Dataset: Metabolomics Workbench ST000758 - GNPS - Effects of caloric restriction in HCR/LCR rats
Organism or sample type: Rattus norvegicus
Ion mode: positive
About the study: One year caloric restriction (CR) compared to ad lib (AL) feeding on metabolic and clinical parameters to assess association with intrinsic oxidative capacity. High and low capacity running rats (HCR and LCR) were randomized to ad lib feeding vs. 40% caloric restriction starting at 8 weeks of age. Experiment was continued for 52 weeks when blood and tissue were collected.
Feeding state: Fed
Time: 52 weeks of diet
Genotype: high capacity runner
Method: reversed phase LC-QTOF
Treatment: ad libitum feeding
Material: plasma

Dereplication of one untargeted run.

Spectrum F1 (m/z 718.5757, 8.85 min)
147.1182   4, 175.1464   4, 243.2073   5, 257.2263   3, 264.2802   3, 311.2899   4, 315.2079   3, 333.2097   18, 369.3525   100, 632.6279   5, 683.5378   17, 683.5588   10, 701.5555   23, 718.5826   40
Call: The ion is C45H77NNaO4+. Another ion of the same compound would help confirm this. Confidence 0.92.
Peak formulas, by exact mass: 333.2097 C23H27NO+•; 369.3525 C27H45+; 718.5826 precursor

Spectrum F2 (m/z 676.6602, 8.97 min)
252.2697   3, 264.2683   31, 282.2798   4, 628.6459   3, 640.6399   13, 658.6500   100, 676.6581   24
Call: Level 3: Cer 18:1;O2/26:1 | C44H85NO3 | [M+H]+.
Peak formulas, by exact mass: 264.2683 C18H34N+; 282.2798 C18H36NO+; 640.6399 C44H82NO+ loss of 2 H2O; 658.6500 C44H84NO2+ loss of H2O; 676.6581 precursor

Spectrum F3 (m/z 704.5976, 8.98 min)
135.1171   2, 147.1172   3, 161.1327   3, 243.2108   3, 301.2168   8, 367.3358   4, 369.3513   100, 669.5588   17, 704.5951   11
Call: The ion is C47H78NO3+. Likely class: Steroids and steroid derivatives. Confidence 0.99.
Peak formulas, by exact mass: 301.2168 C20H29O2+; 369.3513 C27H45+; 669.5588 C47H73O2+ loss of H2O + NH3; 704.5951 precursor

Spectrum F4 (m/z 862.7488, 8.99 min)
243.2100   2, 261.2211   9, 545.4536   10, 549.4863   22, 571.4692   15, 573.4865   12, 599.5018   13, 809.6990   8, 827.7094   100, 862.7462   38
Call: Ion C53H100NO7+, likely [M+NH4]+ of C53H96O7; structure open. Confidence 0.94.
Peak formulas, by exact mass: 261.2211 C18H29O+; 549.4863 C35H65O4+; 573.4865 C37H65O4+; 809.6990 C53H93O5+ loss of 2 H2O + NH3; 827.7094 C53H95O6+ loss of H2O + NH3; 862.7462 precursor

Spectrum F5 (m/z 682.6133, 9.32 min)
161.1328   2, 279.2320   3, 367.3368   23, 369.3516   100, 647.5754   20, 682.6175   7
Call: The ion is C45H80NO3+. Likely class: Steroids and steroid derivatives. Confidence 1.00.
Peak formulas, by exact mass: 367.3368 C27H43+; 369.3516 C27H45+; 647.5754 C45H75O2+ loss of H2O + NH3; 682.6175 precursor

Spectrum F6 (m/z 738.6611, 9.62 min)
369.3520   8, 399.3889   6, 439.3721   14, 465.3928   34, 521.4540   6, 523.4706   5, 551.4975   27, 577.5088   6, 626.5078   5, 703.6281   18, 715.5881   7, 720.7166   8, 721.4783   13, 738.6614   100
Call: Level 3: TG 42:1 | C45H84O6 | [M+NH4]+. Sum composition; the individual chains are not resolved.
Peak formulas, by exact mass: 369.3520 C27H45+; 465.3928 C29H53O4+; 523.4706 C33H63O4+; 577.5088 C36H67NO4+•; 703.6281 C45H83O5+ loss of H2O + NH3; 738.6614 precursor

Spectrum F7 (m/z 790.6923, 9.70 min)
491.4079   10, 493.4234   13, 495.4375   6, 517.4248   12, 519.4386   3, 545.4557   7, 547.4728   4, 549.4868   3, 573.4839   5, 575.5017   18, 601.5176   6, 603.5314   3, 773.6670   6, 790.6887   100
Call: Level 3: TG 46:3 | C49H88O6 | [M+NH4]+. Sum composition; the individual chains are not resolved.
Peak formulas, by exact mass: 491.4079 C31H55O4+; 493.4234 C31H57O4+; 517.4248 C33H57O4+; 545.4557 C35H61O4+; 547.4728 C35H63O4+; 549.4868 C35H65O4+; 575.5017 C37H67O4+; 601.5176 C39H69O4+ loss of C10H23NO2; 773.6670 C49H89O6+ loss of NH3; 790.6887 precursor

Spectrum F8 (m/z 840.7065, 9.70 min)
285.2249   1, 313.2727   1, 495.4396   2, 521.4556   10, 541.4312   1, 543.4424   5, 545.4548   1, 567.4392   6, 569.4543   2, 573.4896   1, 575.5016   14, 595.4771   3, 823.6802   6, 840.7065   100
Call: triacylglycerol; TG 50:6; C53H90O6; [M+NH4]+. Only the total of carbons and double bonds is known.
Peak formulas, by exact mass: 313.2727 C19H37O3+; 495.4396 C31H59O4+; 521.4556 C33H61O4+; 543.4424 C35H59O4+; 545.4548 C35H61O4+; 567.4392 C37H59O4+; 569.4543 C37H61O4+; 573.4896 C37H65O4+; 575.5016 C37H67O4+; 823.6802 C53H91O6+ loss of NH3; 840.7065 precursor
